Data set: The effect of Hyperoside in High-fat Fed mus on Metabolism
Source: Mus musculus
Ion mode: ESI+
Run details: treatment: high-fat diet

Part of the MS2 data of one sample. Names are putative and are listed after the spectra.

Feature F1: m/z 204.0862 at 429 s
60.0451/0.408(C2H6NO+ (loss of C6H8O4)) 84.0447/0.297(C4H6NO+ (loss of C4H8O4)) 126.0549/1.000(C6H8NO2+ (loss of C2H6O3)) 138.0548/0.368(C7H8NO2+ (loss of CH6O3)) 144.0653/0.281(C6H10NO3+ (loss of C2H4O2))
146.0595/0.170 149.0231/0.274 168.1381/0.158 186.0914/0.235 188.0703/0.349
Feature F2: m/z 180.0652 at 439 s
56.9655/0.046 84.0811/0.052 106.0653/0.127(C7H8N+ (loss of C2H2O3)) 108.0445/1.000(C6H6NO+ (loss of C3H4O2)) 116.0018/0.025
134.0599/0.452(C8H8NO+ (loss of CH2O2)) 134.0956/0.029 152.0704/0.971(C8H10NO2+ (loss of CO)) 162.0539/0.022 180.0653/0.255(precursor)
Feature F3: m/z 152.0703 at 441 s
72.0813/0.051 89.0600/0.033 107.0494/0.049(C7H7O+ (loss of CH3NO)) 108.0446/0.083(C6H6NO+ (loss of C2H4O)) 109.0285/0.342(C6H5O2+ (loss of C2H5N))
111.9686/0.046 124.0757/0.050(C7H10NO+ (loss of CO)) 129.9787/0.058 134.0601/0.059(C8H8NO+ (loss of H2O)) 152.0703/1.000(precursor)
Feature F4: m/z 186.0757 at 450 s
84.0448/0.277(C4H6NO+ (loss of C4H6O3)) 98.0601/0.053(C5H8NO+ (loss of C3H4O3)) 114.0551/0.049(C5H8NO2+ (loss of C3H4O2)) 124.0392/0.053(C6H6NO2+ (loss of C2H6O2)) 126.0549/1.000(C6H8NO2+ (loss of C2H4O2))
126.0912/0.134 138.0547/0.077(C7H8NO2+ (loss of CH4O2)) 144.0653/0.184(C6H10NO3+ (loss of C2H2O)) 168.0649/0.094(C8H10NO3+ (loss of H2O)) 186.0760/0.262(precursor)
Feature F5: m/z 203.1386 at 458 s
60.0451/0.083(C2H6NO+ (loss of C7H13NO2)) 61.0402/0.055 84.0447/0.061(C4H6NO+ (loss of C5H13NO2)) 100.1122/0.589(C6H14N+ (loss of C3H5NO3)) 114.1275/0.065(C7H16N+ (loss of C2H3NO3))
126.0547/0.234(C6H8NO2+ (loss of C3H11NO)) 138.0547/0.068 143.1175/0.117(C7H15N2O+ (loss of C2H4O2)) 185.1282/0.092(C9H17N2O2+ (loss of H2O)) 203.1388/1.000(precursor)
Feature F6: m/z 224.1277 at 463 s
84.0812/0.135(C5H10N+ (loss of C7H8O3)) 121.0647/0.179(C8H9O+ (loss of C4H9NO2)) 154.0860/0.125(C8H12NO2+ (loss of C4H6O)) 155.9744/0.184 159.9688/0.310
165.0544/0.279(C9H9O3+ (loss of C3H9N)) 177.9561/0.172 200.9721/0.168 207.1012/0.424(C12H15O3+ (loss of NH3)) 224.1277/1.000(precursor)
Feature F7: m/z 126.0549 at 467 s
70.0658/0.040(C4H8N+ (loss of C2O2)) 80.0499/0.196(C5H6N+ (loss of CH2O2)) 81.0339/0.072(C5H5O+ (loss of CH3NO)) 81.0704/0.050 84.0448/0.707(C4H6NO+ (loss of C2H2O))
84.9600/0.065 98.0603/0.100(C5H8NO+ (loss of CO)) 108.0445/1.000(C6H6NO+ (loss of H2O)) 109.0286/0.134(C6H5O2+ (loss of NH3)) 126.0549/0.617(precursor)
Feature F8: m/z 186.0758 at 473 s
60.0451/0.043(C2H6NO+ (loss of C6H6O3)) 84.0448/0.302(C4H6NO+ (loss of C4H6O3)) 98.0603/0.064(C5H8NO+ (loss of C3H4O3)) 124.0394/0.051(C6H6NO2+ (loss of C2H6O2)) 126.0549/1.000(C6H8NO2+ (loss of C2H4O2))
138.0550/0.054(C7H8NO2+ (loss of CH4O2)) 144.0653/0.188(C6H10NO3+ (loss of C2H2O)) 168.0656/0.091(C8H10NO3+ (loss of H2O)) 181.9507/0.051 186.0760/0.225(precursor)
Feature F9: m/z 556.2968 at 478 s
70.0657/0.256(C4H8N+) 72.0813/0.241(C4H10N+) 74.0605/0.067(C3H8NO+) 116.0708/0.121(C5H10NO2+) 209.0920/0.109(C10H13N2O3+)
213.1230/1.000(C10H17N2O3+) 214.1260/0.021 227.1020/0.202(C10H15N2O4+) 298.1765/0.022 326.1700/0.021
Feature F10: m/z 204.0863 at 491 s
60.0451/0.336(C2H6NO+ (loss of C6H8O4)) 84.0448/0.349(C4H6NO+ (loss of C4H8O4)) 126.0549/1.000(C6H8NO2+ (loss of C2H6O3)) 138.0547/0.357(C7H8NO2+ (loss of CH6O3)) 139.9820/0.136
144.0653/0.231(C6H10NO3+ (loss of C2H4O2)) 149.0233/0.259 162.0759/0.105(C6H12NO4+ (loss of C2H2O)) 186.0758/0.157(C8H12NO4+ (loss of H2O)) 204.0863/0.152(precursor)
Feature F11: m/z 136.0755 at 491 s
81.0703/0.061(C6H9+ (loss of C2HNO)) 91.0545/1.000(C7H7+ (loss of CH3NO)) 93.0701/0.095(C7H9+ (loss of HNCO)) 95.0494/0.033 107.0855/0.084
108.0890/0.017 109.0651/0.090(C7H9O+ (loss of HCN)) 118.0652/0.138(C8H8N+ (loss of H2O)) 119.0490/0.045(C8H7O+ (loss of NH3)) 136.0755/0.654(precursor)
Feature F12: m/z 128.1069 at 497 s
55.0549/0.020 60.0451/0.032 69.0704/0.150(C5H9+ (loss of C2H5NO)) 72.0449/0.015 82.0655/0.115(C5H8N+ (loss of C2H6O))
83.0496/0.011 86.0968/1.000(C5H12N+ (loss of C2H2O)) 87.1001/0.023 100.0759/0.021 128.1069/0.169(precursor)

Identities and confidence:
F1 (204.0862): The ion is C8H14NO5+. Likely class: Organooxygen compounds.
F2 (180.0652): The ion is C9H10NO3+.
Possible structures (probability): 2-[2-formyl-5-(hydroxymethyl)pyrrol-1-yl]propanoic acid, CC(C(=O)O)n1c(C=O)ccc1CO as [M+H-H2O]+ (in silico) 0.17; CC1C(=O)OCc2ccc(C=O)n21 as [M+H]+ 0.04; not listed 0.79
F3 (152.0703): The ion is C8H10NO2+. Possibly formed in the source.
F4 (186.0757): The ion is C8H12NO4+.
Possible structures (probability): CC(=O)NC1C2OCC(O2)C(O)C1O as [M+H-H2O]+ 0.06; N-acetylglucosamine, CC(=O)NC1C(O)OC(CO)C(O)C1O as [M+H-2H2O]+ 0.05; CC(=O)NC1=CC(O)C(CO)OC1O as [M+H-H2O]+ 0.03; not listed 0.86
F5 (203.1386): The ion is C9H19N2O3+.
F6 (224.1277): The ion is C12H18NO3+.
F7 (126.0549): C6H8NO2+; most likely C6H7NO2 as [M+H]+. No structure assigned.
Possible structures for C6H7NO2 [M+H]+ (probability): 4-Aminocatechol, Nc1ccc(O)c(O)c1 0.07; 3-aminobenzene-1,2-diol, Nc1cccc(O)c1O 0.03; 4-aminobenzene-1,3-diol, Nc1ccc(O)cc1O 0.03; not listed 0.87
F8 (186.0758): The ion is C8H12NO4+.
Possible structures (probability): CC(=O)NC1C2OCC(O2)C(O)C1O as [M+H-H2O]+ 0.06; N-acetylglucosamine, CC(=O)NC1C(O)OC(CO)C(O)C1O as [M+H-2H2O]+ 0.05; CC(=O)NC1=CC(O)C(CO)OC1O as [M+H-H2O]+ 0.03; not listed 0.86
F9 (556.2968): The ion is C25H42N5O9+. Likely class: Polypeptides.
F10 (204.0863): The ion is C8H14NO5+. Likely class: Organooxygen compounds.
F11 (136.0755): The ion is C8H10NO+.
F12 (128.1069): The ion is C7H14NO+.
Possible structures (probability): 3-Amino-5-methylhexanoic acid, CC(C)CC(N)CC(=O)O as [M+H-H2O]+ 0.24; 4-butylazetidin-2-one, CCCCC1CC(=O)N1 as [M+H]+ 0.05; 3-Amino-4-methylhexanoic acid, CCC(C)C(N)CC(=O)O as [M+H-H2O]+ 0.04; 4-(2-methylpropyl)azetidin-2-one, CC(C)CC1CC(=O)N1 as [M+H]+ 0.03; not listed 0.64
